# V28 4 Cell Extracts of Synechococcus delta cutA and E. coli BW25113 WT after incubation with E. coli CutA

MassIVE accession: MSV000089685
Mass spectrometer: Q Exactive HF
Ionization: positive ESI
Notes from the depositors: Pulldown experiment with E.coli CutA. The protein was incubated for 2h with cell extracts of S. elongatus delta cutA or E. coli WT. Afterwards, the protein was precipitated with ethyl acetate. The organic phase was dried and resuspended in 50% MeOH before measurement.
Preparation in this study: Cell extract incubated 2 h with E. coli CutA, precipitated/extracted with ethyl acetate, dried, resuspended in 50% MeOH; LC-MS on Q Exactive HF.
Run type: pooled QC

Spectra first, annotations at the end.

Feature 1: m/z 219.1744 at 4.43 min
81.0700|6 C6H9+ (C9H14O lost), 95.0496|10 C6H7O+ (C9H16 lost), 109.0643|5 C7H9O+ (C8H14 lost), 119.0857|8 C9H11+ (C6H12O lost), 121.1014|5 C9H13+ (C6H10O lost)
125.0720|4, 131.0859|8 C10H11+ (C5H12O lost), 133.1012|7 C10H13+ (C5H10O lost), 135.0300|5, 141.0004|6
159.1154|6, 163.0749|5, 173.1318|5, 177.1271|5 C12H17O+ (C3H6 lost), 201.1270|6
201.1651|8 C15H21+ (H2O lost), 203.1435|22 C14H19O+ (CH4 lost), 219.1745|100 precursor
Feature 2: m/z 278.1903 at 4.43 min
75.8942|5, 84.0811|21 C5H10N+ (C15H14 lost), 91.0547|70 C7H7+ (C13H17N lost), 105.0634|7, 105.0703|48 C8H9+ (C12H15N lost)
117.0700|45 C9H9+ (C11H15N lost), 128.1147|5, 141.0702|5 C11H9+ (C9H15N lost), 155.0854|10 C12H11+ (C8H13N lost), 178.0778|6
179.0846|5, 191.0858|30 C15H11+ (C5H13N lost), 204.0937|6, 205.1013|12 C16H13+ (C4H11N lost), 218.1084|12
233.1328|63 C18H17+ (C2H7N lost), 278.1902|100 precursor
Feature 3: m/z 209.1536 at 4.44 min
57.0706|7 C4H9+ (C9H12O2 lost), 69.0705|7 C5H9+ (C8H12O2 lost), 71.0132|8 C3H3O2+ (C10H18 lost), 81.0703|10 C6H9+ (C7H12O2 lost), 83.0861|7 C6H11+ (C7H10O2 lost)
85.0655|4 C5H9O+ (C8H12O lost), 93.0701|5 C7H9+ (C6H12O2 lost), 95.0858|10 C7H11+ (C6H10O2 lost), 107.0858|9 C8H11+ (C5H10O2 lost), 109.1012|4 C8H13+ (C5H8O2 lost)
114.8817|4, 121.0655|3 C8H9O+ (C5H12O lost), 121.1013|4 C9H13+ (C4H8O2 lost), 138.1519|4, 153.0907|6 C9H13O2+ (C4H8 lost)
163.1487|4 C12H19+ (CH2O2 lost), 173.1328|6 C13H17+ (2 H2O lost), 191.1429|8 C13H19O+ (H2O lost), 193.1216|5, 203.9384|6
209.1535|100 precursor
Feature 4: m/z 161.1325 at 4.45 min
55.0549|4 C4H7+ (C8H10 lost), 88.0219|5, 91.0546|14 C7H7+ (C5H10 lost), 91.9800|3, 105.0703|28 C8H9+ (C4H8 lost)
119.0856|59 C9H11+ (C3H6 lost), 121.1013|12 C9H13+ (C3H4 lost), 133.0649|68, 133.1013|84 C10H13+ (C2H4 lost), 137.9867|8
146.1086|6, 161.1324|100 precursor
Feature 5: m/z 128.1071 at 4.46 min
55.0549|18 C4H7+ (C3H7NO lost), 57.0706|7 C4H9+ (C3H5NO lost), 58.0294|18 C2H4NO+ (C5H10 lost), 58.0658|5 C3H8N+ (C4H6O lost), 60.0452|9 C2H6NO+ (C5H8 lost)
69.0704|8 C5H9+ (C2H5NO lost), 70.9197|5, 72.0813|62 C4H10N+ (C3H4O lost), 83.0859|21 C6H11+ (CH3NO lost), 86.0968|5 C5H12N+ (C2H2O lost)
110.0382|4, 128.1071|100 precursor
Feature 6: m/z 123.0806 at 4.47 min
55.0548|4 C4H7+ (C4H4O lost), 67.0551|18 C5H7+ (C3H4O lost), 79.0548|7 C6H7+ (C2H4O lost), 80.0500|15, 81.0704|23 C6H9+ (C2H2O lost)
95.0495|39 C6H7O+ (C2H4 lost), 95.0857|15 C7H11+ (CO lost), 100.0247|7, 108.0568|6 C7H8O+•, 123.0806|100 precursor
Feature 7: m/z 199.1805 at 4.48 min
55.0549|3, 72.0450|5 C3H6NO+ (C8H17N lost), 74.0970|100 C4H12N+ (C7H11NO lost), 83.0859|7 C6H11+ (C5H12N2O lost), 100.0760|27 C5H10NO+ (C6H13N lost)
199.1804|25 precursor
Feature 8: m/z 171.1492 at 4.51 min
55.0549|9 C4H7+ (C5H12N2O lost), 69.0704|3, 72.0450|88 C3H6NO+ (C6H13N lost), 83.0860|26 C6H11+ (C3H8N2O lost), 89.0714|100 C3H9N2O+ (C6H10 lost)
171.1491|86 precursor
Feature 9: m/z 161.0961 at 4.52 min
55.0548|4 C4H7+ (C7H6O lost), 88.0219|7, 91.0545|11 C7H7+ (C4H6O lost), 105.0702|26 C8H9+ (C3H4O lost), 109.0213|4
115.0541|3 C9H7+ (C2H6O lost), 116.0528|3, 119.0856|46 C9H11+ (C2H2O lost), 121.1016|4, 131.0856|4 C10H11+ (CH2O lost)
133.0648|58 C9H9O+ (C2H4 lost), 133.1013|69 C10H13+ (CO lost), 137.9879|7, 143.0850|4 C11H11+ (H2O lost), 146.0728|7
159.1177|4, 161.0960|100 precursor
Feature 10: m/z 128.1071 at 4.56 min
55.0548|19 C4H7+ (C3H7NO lost), 57.0704|10 C4H9+ (C3H5NO lost), 58.0293|26 C2H4NO+ (C5H10 lost), 58.0657|5 C3H8N+ (C4H6O lost), 60.0449|12 C2H6NO+ (C5H8 lost)
69.0003|4, 69.0704|11 C5H9+ (C2H5NO lost), 71.9045|4, 72.0813|73 C4H10N+ (C3H4O lost), 83.0859|27 C6H11+ (CH3NO lost)
86.0602|5 C4H8NO+ (C3H6 lost), 86.0966|8 C5H12N+ (C2H2O lost), 128.1070|100 precursor
Feature 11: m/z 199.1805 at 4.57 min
55.0550|3, 69.0706|3, 72.0450|6 C3H6NO+ (C8H17N lost), 74.0970|100 C4H12N+ (C7H11NO lost), 81.0704|2
83.0861|8 C6H11+ (C5H12N2O lost), 100.0760|29 C5H10NO+ (C6H13N lost), 199.1807|24 precursor
Feature 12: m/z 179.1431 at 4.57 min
53.0639|2, 55.0547|2, 57.0704|7 C4H9+ (C8H10O lost), 59.0498|13 C3H7O+ (C9H12 lost), 67.0548|17 C5H7+ (C7H12O lost)
69.0704|5 C5H9+ (C7H10O lost), 79.0545|2 C6H7+ (C6H12O lost), 81.0705|12 C6H9+ (C6H10O lost), 83.0493|2 C5H7O+ (C7H12 lost), 83.0856|6 C6H11+ (C6H8O lost)
89.0256|2, 91.0543|3 C7H7+ (C5H12O lost), 93.0697|3 C7H9+ (C5H10O lost), 95.0495|47 C6H7O+ (C6H12 lost), 95.0857|17 C7H11+ (C5H8O lost)
105.0696|4 C8H9+ (C4H10O lost), 107.0863|3 C8H11+ (C4H8O lost), 109.0651|20 C7H9O+ (C5H10 lost), 109.1018|9 C8H13+ (C4H6O lost), 119.0855|12 C9H11+ (C3H8O lost)
121.0651|2 C8H9O+ (C4H10 lost), 121.1016|10 C9H13+ (C3H6O lost), 123.0806|21 C8H11O+ (C4H8 lost), 123.1170|3 C9H15+ (C3H4O lost), 124.0880|2
133.1012|3 C10H13+ (C2H6O lost), 135.1168|7 C10H15+ (C2H4O lost), 137.0960|10 C9H13O+ (C3H6 lost), 137.1322|6 C10H17+ (C2H2O lost), 161.0958|9
161.1324|7 C12H17+ (H2O lost), 179.1428|100 precursor
Feature 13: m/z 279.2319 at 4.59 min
55.0185|12 C3H3O+, 55.0550|12 C4H7+, 57.0706|53 C4H9+, 67.0549|83 C5H7+, 69.0706|34 C5H9+
71.0859|8 C5H11+, 79.0544|15 C6H7+, 81.0704|100 C6H9+ (C12H22O2 lost), 83.0862|10 C6H11+ (C12H20O2 lost), 85.0655|11 C5H9O+ (C13H22O lost)
85.1017|39 C6H13+ (C12H18O2 lost), 91.0546|22 C7H7+ (C11H24O2 lost), 93.0703|25 C7H9+ (C11H22O2 lost), 95.0860|92 C7H11+ (C11H20O2 lost), 105.0701|13 C8H9+ (C10H22O2 lost)
107.0858|16 C8H11+ (C10H20O2 lost), 109.1016|45 C8H13+ (C10H18O2 lost), 113.0966|33 C7H13O+ (C11H18O lost), 117.0701|10 C9H9+ (C9H22O2 lost), 119.0854|7 C9H11+ (C9H20O2 lost)
121.1013|17 C9H13+ (C9H18O2 lost), 123.1169|20 C9H15+ (C9H16O2 lost), 127.1117|9 C8H15O+ (C10H16O lost), 131.0858|8 C10H11+ (C8H20O2 lost), 133.1010|19 C10H13+ (C8H18O2 lost)
135.1166|19 C10H15+ (C8H16O2 lost), 137.0591|9 C8H9O2+ (C10H22 lost), 137.1327|11 C10H17+ (C8H14O2 lost), 147.1160|7, 149.1324|7 C11H17+ (C7H14O2 lost)
151.1115|8 C10H15O+ (C8H16O lost), 219.0563|9, 224.0817|13, 234.1348|9, 261.2191|8
279.2309|36 precursor
Feature 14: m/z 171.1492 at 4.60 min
55.0549|9 C4H7+ (C5H12N2O lost), 69.0703|2, 72.0450|88 C3H6NO+ (C6H13N lost), 83.0860|25 C6H11+ (C3H8N2O lost), 89.0714|100 C3H9N2O+ (C6H10 lost)
171.1492|82 precursor
Feature 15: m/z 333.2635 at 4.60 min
57.0705|93 C4H9+, 67.0549|100 C5H7+, 81.0703|78 C6H9+, 95.0858|64 C7H11+, 121.1016|56 C9H13+
121.9958|44, 133.1009|50 C10H13+, 221.0657|90
Feature 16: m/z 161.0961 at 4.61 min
59.0538|5, 88.0221|8, 91.0547|12 C7H7+ (C4H6O lost), 105.0697|22 C8H9+ (C3H4O lost), 116.0530|8
119.0859|35 C9H11+ (C2H2O lost), 133.0648|100 C9H9O+ (C2H4 lost), 133.1014|51 C10H13+ (CO lost), 137.9863|13, 161.0960|90 precursor
Feature 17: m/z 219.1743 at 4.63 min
57.0704|5 C4H9+ (C11H14O lost), 95.0500|6 C6H7O+ (C9H16 lost), 95.0858|6 C7H11+ (C8H12O lost), 119.0854|10 C9H11+ (C6H12O lost), 121.1007|6 C9H13+ (C6H10O lost)
133.1015|6 C10H13+ (C5H10O lost), 137.0594|10, 145.1013|7 C11H13+ (C4H10O lost), 151.0753|5, 159.1178|5 C12H15+ (C3H8O lost)
161.1327|7 C12H17+ (C3H6O lost), 163.0761|6, 177.1271|5 C12H17O+ (C3H6 lost), 177.1643|5 C13H21+ (C2H2O lost), 196.8280|5
201.1276|7, 201.1634|6 C15H21+ (H2O lost), 203.1430|21 C14H19O+ (CH4 lost), 219.1743|100 precursor
Feature 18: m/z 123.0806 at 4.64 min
55.0549|2 C4H7+ (C4H4O lost), 67.0548|14 C5H7+ (C3H4O lost), 69.0340|1 C4H5O+ (C4H6 lost), 78.8904|1, 79.0546|3 C6H7+ (C2H4O lost)
80.0499|3, 81.0705|10 C6H9+ (C2H2O lost), 93.0703|3 C7H9+ (CH2O lost), 95.0496|10 C6H7O+ (C2H4 lost), 95.0859|9 C7H11+ (CO lost)
96.9336|1, 100.0247|1, 105.0700|4 C8H9+ (H2O lost), 108.0570|3 C7H8O+•, 123.0805|100 precursor

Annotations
1 (219.1744): Composition C15H23O+; not identified further.
2 (278.1903): Composition C20H24N+; not identified further. Likely class: Dibenzocycloheptenes.
3 (209.1536): Composition C13H21O2+; not identified further.
Ranked candidates for C13H20O2 [M+H]+: CC1(C)CCCC2(C)CC12C=CC(=O)O 0.06 | [(1R,2S,5R)-5-methyl-2-propan-2-ylcyclohexyl] prop-2-ynoate, C#CC(=O)OC1CC(C)CCC1C(C)C 0.05 | other 0.89
4 (161.1325): Composition C12H17+; not identified further.
Ranked candidates for C12H18O [M+H-H2O]+: 1-ethenyl-2-methyl-5-prop-1-en-2-ylcyclohex-2-en-1-ol, C=CC1(O)CC(C(=C)C)CC=C1C 0.08 | CC1(C)C2CC=C(C3(O)CC3)C1C2 0.07 | 3-(6,6-dimethyl-2-bicyclo[3.1.1]hept-2-enyl)prop-2-en-1-ol, CC1(C)C2CC=C(C=CCO)C1C2 0.04 | 4,7-dimethyl-2,3,4,4a,5,6-hexahydronaphthalen-2-ol, CC1=CC2=CC(O)CC(C)C2CC1 0.03 | other 0.78
5 (128.1071): Composition C7H14NO+; not identified further.
6 (123.0806): C8H11O+; most likely C8H10O as [M+H]+. No structure assigned.
Ranked candidates for C8H10O [M+H]+: 4-Ethylphenol, CCc1ccc(O)cc1 0.17 | 2-Ethylphenol, CCc1ccccc1O 0.05 | 3-Ethylphenol, CCc1cccc(O)c1 0.05 | other 0.73
7 (199.1805): C11H23N2O+; most likely C11H22N2O as [M+H]+. No structure assigned. Likely class: Organic carbonic acids and derivatives.
Ranked candidates for C11H22N2O [M+H]+: 3-cyclohexyl-1,1-diethylurea, CCN(CC)C(=O)NC1CCCCC1 0.20 | other 0.80
8 (171.1492): C9H19N2O+; most likely C9H18N2O as [M+H]+. No structure assigned.
Ranked candidates for C9H18N2O [M+H]+: 3-Cyclohexyl-1,1-dimethylurea, CN(C)C(=O)NC1CCCCC1 0.28 | other 0.72
9 (161.0961): Composition C11H13O+; not identified further.
10 (128.1071): Composition C7H14NO+; not identified further.
11 (199.1805): C11H23N2O+; most likely C11H22N2O as [M+H]+. No structure assigned. Likely class: Organic carbonic acids and derivatives.
Ranked candidates for C11H22N2O [M+H]+: 3-cyclohexyl-1,1-diethylurea, CCN(CC)C(=O)NC1CCCCC1 0.20 | other 0.80
12 (179.1431): Composition C12H19O+; not identified further.
13 (279.2319): Composition C18H31O2+; not identified further. Likely class: Fatty Acyls.
14 (171.1492): C9H19N2O+; most likely C9H18N2O as [M+H]+. No structure assigned.
Ranked candidates for C9H18N2O [M+H]+: 3-Cyclohexyl-1,1-dimethylurea, CN(C)C(=O)NC1CCCCC1 0.28 | other 0.72
15 (333.2635): C18H37O5+; most likely C18H36O5 as [M+H]+. No structure assigned.
16 (161.0961): Composition C11H13O+; not identified further.
17 (219.1743): Composition C15H23O+; not identified further.
Ranked candidates for C15H24O2 [M+H-H2O]+: 2,6-di-tert-butyl-4-methoxyphenol, COc1cc(C(C)(C)C)c(O)c(C(C)(C)C)c1 0.30 | 3,5-Di-tert-butyl-4-hydroxybenzyl alcohol, CC(C)(C)c1cc(CO)cc(C(C)(C)C)c1O 0.12 | 2,5-Di-tert-butyl-4-methoxyphenol, COc1cc(C(C)(C)C)c(O)cc1C(C)(C)C 0.12 | other 0.46
18 (123.0806): Composition C8H11O+; not identified further.
